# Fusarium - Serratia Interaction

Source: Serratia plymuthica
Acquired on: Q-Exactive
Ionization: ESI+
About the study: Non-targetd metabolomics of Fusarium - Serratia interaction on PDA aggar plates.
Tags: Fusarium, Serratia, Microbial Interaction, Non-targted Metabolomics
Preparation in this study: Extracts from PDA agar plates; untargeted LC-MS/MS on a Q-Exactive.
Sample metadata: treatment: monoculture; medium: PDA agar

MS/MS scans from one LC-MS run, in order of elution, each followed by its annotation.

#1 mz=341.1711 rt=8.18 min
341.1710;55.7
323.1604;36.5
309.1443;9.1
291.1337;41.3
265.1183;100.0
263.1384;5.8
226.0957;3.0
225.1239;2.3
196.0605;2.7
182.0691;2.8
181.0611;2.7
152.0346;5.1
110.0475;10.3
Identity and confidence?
Ion C16H25N2O6+, likely [M+H]+ of C16H24N2O6; structure open. Confidence 0.96.
Peak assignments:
  110.0475 C5H6N2O+•
  152.0346 C7H6NO3+ loss of C9H19NO3
  263.1384 C14H19N2O3+ loss of C2H6O3
  265.1183 C13H17N2O4+ loss of C3H8O2
  291.1337 C15H19N2O4+ loss of CH6O2
  309.1443 C15H21N2O5+ loss of CH4O
  323.1604 C16H23N2O5+ loss of H2O
  341.1710 C16H25N2O6+ precursor

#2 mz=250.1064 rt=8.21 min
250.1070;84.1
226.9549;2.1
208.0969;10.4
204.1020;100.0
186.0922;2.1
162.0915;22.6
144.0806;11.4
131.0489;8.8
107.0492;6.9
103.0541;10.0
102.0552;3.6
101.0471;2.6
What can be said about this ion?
Composition C13H16NO4+; not identified further. Class: Carboxylic acids and derivatives. Confidence 1.00.
Peak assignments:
  103.0541 C8H7+ loss of C5H9NO4
  107.0492 C7H7O+ loss of C6H9NO3
  131.0489 C9H7O+ loss of C4H9NO3
  144.0806 C10H10N+ loss of C3H6O4
  162.0915 C10H12NO+ loss of C3H4O3
  204.1020 C12H14NO2+ loss of CH2O2
  208.0969 C11H14NO3+ loss of C2H2O
  250.1070 C13H16NO4+ precursor

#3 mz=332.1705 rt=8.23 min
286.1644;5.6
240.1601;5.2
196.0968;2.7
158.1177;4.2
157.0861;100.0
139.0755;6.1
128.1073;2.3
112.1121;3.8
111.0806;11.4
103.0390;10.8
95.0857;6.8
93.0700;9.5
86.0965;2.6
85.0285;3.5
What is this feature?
Composition C15H26NO7+; not identified further. Confidence 1.00.
Peak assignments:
  93.0700 C7H9+
  95.0857 C7H11+
  103.0390 C4H7O3+
  111.0806 C7H11O+
  139.0755 C8H11O2+ loss of C7H15NO5
  157.0861 C8H13O3+ loss of C7H13NO4
  158.1177 C8H16NO2+ loss of C7H10O5
  240.1601 C13H22NO3+ loss of C2H4O4
  286.1644 C14H24NO5+ loss of CH2O2

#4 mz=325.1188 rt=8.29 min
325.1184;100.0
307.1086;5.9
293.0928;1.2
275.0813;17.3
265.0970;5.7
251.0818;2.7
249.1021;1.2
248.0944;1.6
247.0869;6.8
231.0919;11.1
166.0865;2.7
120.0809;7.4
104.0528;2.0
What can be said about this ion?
Ion C18H17N2O4+, likely [M+H]+ of C18H16N2O4; structure open. Confidence 0.84.
Peak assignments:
  120.0809 C8H10N+
  166.0865 C9H12NO2+ loss of C9H5NO2
  231.0919 C16H11N2+ loss of C2H6O4
  247.0869 C16H11N2O+ loss of C2H6O3
  249.1021 C16H13N2O+ loss of C2H4O3
  251.0818 C15H11N2O2+ loss of C3H6O2
  265.0970 C16H13N2O2+ loss of C2H4O2
  275.0813 C17H11N2O2+ loss of CH6O2
  293.0928 C17H13N2O3+ loss of CH4O
  307.1086 C18H15N2O3+ loss of H2O
  325.1184 C18H17N2O4+ precursor

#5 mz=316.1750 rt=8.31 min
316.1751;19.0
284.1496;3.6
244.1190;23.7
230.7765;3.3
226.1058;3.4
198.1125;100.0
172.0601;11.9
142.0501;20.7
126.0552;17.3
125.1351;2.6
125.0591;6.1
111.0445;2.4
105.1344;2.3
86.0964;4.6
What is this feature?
Composition C15H26NO6+; not identified further. Confidence 0.98.
Peak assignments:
  86.0964 C5H12N+
  125.0591 C7H9O2+ loss of C8H17NO4
  126.0552 C6H8NO2+ loss of C9H18O4
  142.0501 C6H8NO3+ loss of C9H18O3
  172.0601 C7H10NO4+ loss of C8H16O2
  198.1125 C10H16NO3+ loss of C5H10O3
  244.1190 C11H18NO5+ loss of C4H8O
  316.1751 C15H26NO6+ precursor

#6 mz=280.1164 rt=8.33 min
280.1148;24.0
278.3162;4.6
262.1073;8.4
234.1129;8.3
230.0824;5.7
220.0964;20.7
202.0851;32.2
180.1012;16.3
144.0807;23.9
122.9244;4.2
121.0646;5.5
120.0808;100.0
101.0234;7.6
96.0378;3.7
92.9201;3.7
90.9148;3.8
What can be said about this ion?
Ion C14H18NO5+, likely [M+H]+ of C14H17NO5; structure open. Class: Carboxylic acids and derivatives. Confidence 0.97.
Peak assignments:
  101.0234 C4H5O3+ loss of C10H13NO2
  120.0808 C8H10N+ loss of C6H8O5
  121.0646 C8H9O+ loss of C6H9NO4
  144.0807 C10H10N+ loss of C4H8O5
  180.1012 C10H14NO2+ loss of C4H4O3
  220.0964 C12H14NO3+ loss of C2H4O2
  230.0824 C13H12NO3+ loss of CH6O2
  234.1129 C13H16NO3+ loss of CH2O2
  262.1073 C14H16NO4+ loss of H2O
Structure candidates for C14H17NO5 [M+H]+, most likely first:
  COC(=O)C(Cc1ccccc1)NC(=O)CCC(=O)O (in silico), p=0.12
  none of these, p=0.88

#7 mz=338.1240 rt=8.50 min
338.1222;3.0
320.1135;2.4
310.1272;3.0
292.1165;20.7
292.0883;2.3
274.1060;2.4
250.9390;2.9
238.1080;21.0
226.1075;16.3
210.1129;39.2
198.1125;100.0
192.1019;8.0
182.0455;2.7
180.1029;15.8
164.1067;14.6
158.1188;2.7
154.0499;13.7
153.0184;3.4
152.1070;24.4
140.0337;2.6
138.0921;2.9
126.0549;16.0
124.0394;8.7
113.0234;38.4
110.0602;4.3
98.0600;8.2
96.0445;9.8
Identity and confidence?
Ion C16H20NO7+, likely [M+H]+ of C16H19NO7; structure open. Confidence 0.74.
Peak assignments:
  96.0445 C5H6NO+
  98.0600 C5H8NO+
  110.0602 C6H8NO+
  113.0234 C5H5O3+
  124.0394 C6H6NO2+
  126.0549 C6H8NO2+
  152.1070 C9H14NO+ loss of C7H6O6
  154.0499 C7H8NO3+ loss of C9H12O4
  164.1067 C10H14NO+ loss of C6H6O6
  180.1029 C10H14NO2+ loss of C6H6O5
  192.1019 C11H14NO2+ loss of C5H6O5
  198.1125 C10H16NO3+ loss of C6H4O4
  210.1129 C11H16NO3+ loss of C5H4O4
  226.1075 C11H16NO4+ loss of C5H4O3
  238.1080 C12H16NO4+ loss of C4H4O3
  338.1222 C16H20NO7+ precursor

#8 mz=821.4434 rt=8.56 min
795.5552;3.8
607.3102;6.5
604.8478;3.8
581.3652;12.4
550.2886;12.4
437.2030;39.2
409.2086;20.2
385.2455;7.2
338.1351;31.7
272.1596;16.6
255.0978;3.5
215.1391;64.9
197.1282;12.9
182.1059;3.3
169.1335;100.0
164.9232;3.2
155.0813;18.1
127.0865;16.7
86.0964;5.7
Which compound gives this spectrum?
Ion C38H61N8O12+, likely [M+H]+ of C38H60N8O12; structure open. Class: Polypeptides. Confidence 0.93.
Peak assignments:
  86.0964 C5H12N+
  127.0865 C6H11N2O+
  155.0813 C7H11N2O2+
  169.1335 C9H17N2O+
  197.1282 C10H17N2O2+
  215.1391 C10H19N2O3+
Structure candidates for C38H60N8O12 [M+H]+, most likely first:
  CC(C)CC(NC(=O)C(NC(=O)C1CCCN1C(=O)C(CCC(=O)O)NC(=O)C1CCC(=O)N1)C(C)C)C(=O)NCC(=O)N1CCCC1C(=O)NC(C(=O)O)C(C)C (in silico), p=0.17
  none of these, p=0.83

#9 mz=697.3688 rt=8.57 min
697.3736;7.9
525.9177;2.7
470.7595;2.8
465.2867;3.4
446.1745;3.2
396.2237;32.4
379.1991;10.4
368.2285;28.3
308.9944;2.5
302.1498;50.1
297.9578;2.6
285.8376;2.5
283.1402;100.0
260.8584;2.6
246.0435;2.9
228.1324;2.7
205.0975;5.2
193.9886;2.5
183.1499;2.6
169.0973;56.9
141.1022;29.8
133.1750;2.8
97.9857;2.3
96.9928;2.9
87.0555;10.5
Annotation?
Ion C34H49N8O8+, likely [M+H]+ of C34H48N8O8; structure open. Class: Polypeptides. Confidence 0.95.
Peak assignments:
  87.0555 C3H7N2O+
  141.1022 C7H13N2O+
  169.0973 C8H13N2O2+
  205.0975 C11H13N2O2+
  302.1498 C16H20N3O3+
  396.2237 C18H30N5O5+
  697.3736 C34H49N8O8+ precursor
Structure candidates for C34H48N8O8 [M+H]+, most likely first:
  CCC(C)C(NC(=O)C(CC(N)=O)NC(=O)C(C)NC(=O)C1CCCN1)C(=O)N1CCCC1C(=O)NC(Cc1c[nH]c2ccccc12)C(=O)O (in silico), p=0.17
  none of these, p=0.83

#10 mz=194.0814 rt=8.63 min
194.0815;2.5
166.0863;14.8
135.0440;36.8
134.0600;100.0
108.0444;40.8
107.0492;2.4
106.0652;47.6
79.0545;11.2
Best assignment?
Composition C10H12NO3+; not identified further. Confidence 0.99.
Peak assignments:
  79.0545 C6H7+ loss of C4H5NO3
  106.0652 C7H8N+ loss of C3H4O3
  108.0444 C6H6NO+ loss of C4H6O2
  134.0600 C8H8NO+ loss of C2H4O2
  135.0440 C8H7O2+ loss of C2H5NO
  166.0863 C9H12NO2+ loss of CO
  194.0815 C10H12NO3+ precursor

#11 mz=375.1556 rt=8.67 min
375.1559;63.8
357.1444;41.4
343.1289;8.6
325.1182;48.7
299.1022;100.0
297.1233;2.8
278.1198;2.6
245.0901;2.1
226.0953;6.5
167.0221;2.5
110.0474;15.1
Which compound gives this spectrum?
Ion C19H23N2O6+, likely [M+H]+ of C19H22N2O6; structure open. Confidence 0.73.
Peak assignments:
  110.0474 C5H6N2O+•
  299.1022 C16H15N2O4+ loss of C3H8O2
  325.1182 C18H17N2O4+ loss of CH6O2
  343.1289 C18H19N2O5+ loss of CH4O
  357.1444 C19H21N2O5+ loss of H2O
  375.1559 C19H23N2O6+ precursor

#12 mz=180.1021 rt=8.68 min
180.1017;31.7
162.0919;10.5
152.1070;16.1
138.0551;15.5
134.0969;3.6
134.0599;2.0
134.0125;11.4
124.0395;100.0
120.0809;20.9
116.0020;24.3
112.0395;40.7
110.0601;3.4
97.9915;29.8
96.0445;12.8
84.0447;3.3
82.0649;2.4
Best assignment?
Composition C10H14NO2+; not identified further. Possibly formed in the source. Confidence 0.99.
Peak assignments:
  96.0445 C5H6NO+ loss of C5H8O
  112.0395 C5H6NO2+ loss of C5H8
  120.0809 C8H10N+ loss of C2H4O2
  124.0395 C6H6NO2+ loss of C4H8
  138.0551 C7H8NO2+ loss of C3H6
  152.1070 C9H14NO+ loss of CO
  162.0919 C10H12NO+ loss of H2O
  180.1017 C10H14NO2+ precursor

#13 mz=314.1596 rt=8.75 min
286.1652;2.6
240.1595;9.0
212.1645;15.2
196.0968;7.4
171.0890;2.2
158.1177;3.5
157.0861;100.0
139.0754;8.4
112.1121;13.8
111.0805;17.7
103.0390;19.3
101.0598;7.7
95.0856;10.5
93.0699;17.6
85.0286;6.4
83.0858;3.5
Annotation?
Composition C15H24NO6+; not identified further. Confidence 0.99.
Peak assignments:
  85.0286 C4H5O2+
  93.0699 C7H9+
  95.0856 C7H11+
  101.0598 C5H9O2+
  103.0390 C4H7O3+
  111.0805 C7H11O+
  112.1121 C7H14N+
  139.0754 C8H11O2+ loss of C7H13NO4
  157.0861 C8H13O3+ loss of C7H11NO3
  196.0968 C10H14NO3+ loss of C5H10O3
  212.1645 C12H22NO2+ loss of C3H2O4
  240.1595 C13H22NO3+ loss of C2H2O3

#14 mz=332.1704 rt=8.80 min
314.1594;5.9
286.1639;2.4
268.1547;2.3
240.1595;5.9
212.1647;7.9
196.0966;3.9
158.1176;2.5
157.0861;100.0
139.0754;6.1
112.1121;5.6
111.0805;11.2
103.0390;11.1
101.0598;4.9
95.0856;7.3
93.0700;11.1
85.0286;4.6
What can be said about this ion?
Composition C15H26NO7+; not identified further. Confidence 1.00.
Peak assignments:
  85.0286 C4H5O2+
  93.0700 C7H9+
  95.0856 C7H11+
  101.0598 C5H9O2+
  103.0390 C4H7O3+
  111.0805 C7H11O+
  112.1121 C7H14N+
  139.0754 C8H11O2+ loss of C7H15NO5
  157.0861 C8H13O3+ loss of C7H13NO4
  212.1647 C12H22NO2+ loss of C3H4O5
  240.1595 C13H22NO3+ loss of C2H4O4
  314.1594 C15H24NO6+ loss of H2O

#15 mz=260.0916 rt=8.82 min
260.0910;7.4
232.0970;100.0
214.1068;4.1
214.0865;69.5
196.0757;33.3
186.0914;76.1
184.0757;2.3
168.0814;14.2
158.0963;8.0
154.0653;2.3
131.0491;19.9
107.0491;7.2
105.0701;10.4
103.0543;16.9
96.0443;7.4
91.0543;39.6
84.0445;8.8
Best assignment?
Ion C14H14NO4+, likely [M+H]+ of C14H13NO4; structure open. Confidence 0.76.
Peak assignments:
  84.0445 C4H6NO+ loss of C10H8O3
  91.0543 C7H7+ loss of C7H7NO4
  96.0443 C5H6NO+ loss of C9H8O3
  103.0543 C8H7+ loss of C6H7NO4
  105.0701 C8H9+ loss of C6H5NO4
  107.0491 C7H7O+ loss of C7H7NO3
  131.0491 C9H7O+ loss of C5H7NO3
  158.0963 C11H12N+ loss of C3H2O4
  168.0814 C12H10N+ loss of C2H4O4
  186.0914 C12H12NO+ loss of C2H2O3
  196.0757 C13H10NO+ loss of CH2O2 + H2O
  214.0865 C13H12NO2+ loss of CH2O2
  232.0970 C13H14NO3+ loss of CO
  260.0910 C14H14NO4+ precursor

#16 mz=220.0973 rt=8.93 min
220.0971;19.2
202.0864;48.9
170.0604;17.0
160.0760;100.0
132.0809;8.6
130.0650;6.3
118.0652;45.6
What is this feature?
Composition C12H14NO3+; not identified further. Class: Indoles and derivatives. Confidence 1.00.
Peak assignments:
  118.0652 C8H8N+ loss of C4H6O3
  130.0650 C9H8N+ loss of C3H6O3
  132.0809 C9H10N+ loss of C3H4O3
  160.0760 C10H10NO+ loss of C2H4O2
  170.0604 C11H8NO+ loss of CH6O2
  202.0864 C12H12NO2+ loss of H2O
  220.0971 C12H14NO3+ precursor

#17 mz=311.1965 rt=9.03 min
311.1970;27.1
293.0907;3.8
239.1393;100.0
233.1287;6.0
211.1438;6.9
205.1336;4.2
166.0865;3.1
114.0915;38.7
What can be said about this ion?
Ion formula probably C16H27N2O4+. Confidence 0.58.
Peak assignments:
  114.0915 C6H12NO+ loss of C10H15NO3
  205.1336 C12H17N2O+ loss of C4H10O3
  211.1438 C11H19N2O2+ loss of C5H8O2
  233.1287 C13H17N2O2+ loss of C3H10O2
  239.1393 C12H19N2O3+ loss of C4H8O
  311.1970 C16H27N2O4+ precursor

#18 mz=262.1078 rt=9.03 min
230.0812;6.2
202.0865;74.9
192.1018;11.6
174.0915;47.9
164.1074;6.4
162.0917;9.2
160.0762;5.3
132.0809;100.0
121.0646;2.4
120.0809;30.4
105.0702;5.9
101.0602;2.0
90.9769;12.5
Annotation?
Composition C14H16NO4+; not identified further. Confidence 1.00.
Peak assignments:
  105.0702 C8H9+ loss of C6H7NO4
  120.0809 C8H10N+ loss of C6H6O4
  132.0809 C9H10N+ loss of C5H6O4
  160.0762 C10H10NO+ loss of C4H6O3
  162.0917 C10H12NO+ loss of C4H4O3
  164.1074 C10H14NO+ loss of C4H2O3
  174.0915 C11H12NO+ loss of C3H4O3
  192.1018 C11H14NO2+ loss of C3H2O2
  202.0865 C12H12NO2+ loss of C2H4O2
  230.0812 C13H12NO3+ loss of CH4O
